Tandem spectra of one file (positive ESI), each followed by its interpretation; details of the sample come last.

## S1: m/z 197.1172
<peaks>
(79.0550) 58 "C6H7+ loss of C5H10O3"
(81.0707) 47 "C6H9+ loss of C5H8O3"
(91.0546) 515 "C7H7+ loss of C4H10O3"
(93.0705) 229 "C7H9+ loss of C4H8O3"
(103.0543) 47 "C8H7+ loss of C3H10O3"
(105.0702) 627 "C8H9+ loss of C3H8O3"
(106.0732) 65
(107.0855) 440 "C8H11+ loss of C3H6O3"
(109.0646) 56 "C7H9O+ loss of C4H8O2"
(109.1005) 99 "C8H13+ loss of C3H4O3"
(115.0542) 74 "C9H7+ loss of C2H10O3"
(117.0701) 67 "C9H9+ loss of C2H8O3"
(118.0759) 61
(119.0505) 48
(119.0840) 108
(121.0651) 84 "C8H9O+ loss of C3H8O2"
(123.0439) 70 "C7H7O2+ loss of C4H10O"
(123.1177) 46 "C9H15+ loss of C2H2O3"
(131.0496) 46 "C9H7O+ loss of C2H10O2"
(131.0860) 100 "C10H11+ loss of CH6O3"
(133.1006) 1000 "C10H13+ loss of CH2O2 + H2O"
(134.1024) 56
(135.1163) 157 "C10H15+ loss of CH2O3"
(139.0759) 40
(146.0727) 58
(161.0962) 280 "C11H13O+ loss of 2 H2O"
(179.1071) 188 "C11H15O2+ loss of H2O"
(197.1165) 57 "C11H17O3+ (precursor)"
</peaks>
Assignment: Level 2: Loliolide | C11H16O3 | [M+H]+ | CC1(C)CC(O)CC2(C)OC(=O)C=C12. Class: Organoheterocyclic compounds > Benzofurans. Eluted at 4.4 min.

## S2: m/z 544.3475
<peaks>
(144.1021) 49 "C7H14NO2+"
(162.1122) 22
(236.1491) 1000
(237.1524) 133
(488.3004) 21
(490.3172) 24
(506.3112) 195
(507.3135) 61
(508.3266) 187 "C28H46NO7+ loss of 2 H2O"
(509.3290) 56
(510.3405) 42
(524.3214) 353
(525.3253) 105
(526.3369) 371 "C28H48NO8+ loss of H2O"
(527.3403) 118
(528.3522) 122
(541.3199) 28
(542.3314) 144
(544.3474) 140 "C28H50NO9+ (precursor)"
</peaks>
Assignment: Ion C28H50NO9+, likely [M+H]+ of C28H49NO9; structure open. (p = 0.78). Eluted at 4.4 min.

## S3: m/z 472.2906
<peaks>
(131.0853) 27
(144.1017) 79 "C7H14NO2+"
(236.1488) 1000
(237.1529) 115
(383.2093) 24
(436.2701) 80 "C24H38NO6+ loss of 2 H2O"
(437.2740) 33
(454.2809) 625 "C24H40NO7+ loss of H2O"
(455.2818) 238
(456.2831) 49
(472.2907) 296 "C24H42NO8+ (precursor)"
</peaks>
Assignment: Tentative composition C24H42NO8+. (p = 0.76). Eluted at 4.5 min.

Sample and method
Organism or sample type: Ulva
Instrument: maXis
Study design: Untargeted LC-MS/MS profiling of extracts from different seaweed species collected in Hawaii. The design compares species; there are no interventions.
Preparation in this study: 50% methanol/water extracts of dried seaweed; LC-MS/MS on a Bruker maXis qTOF.
Extract: 50% methanol/water
Material: seaweed thallus
Data set: Macroalgae samples from Kona, HI
MassIVE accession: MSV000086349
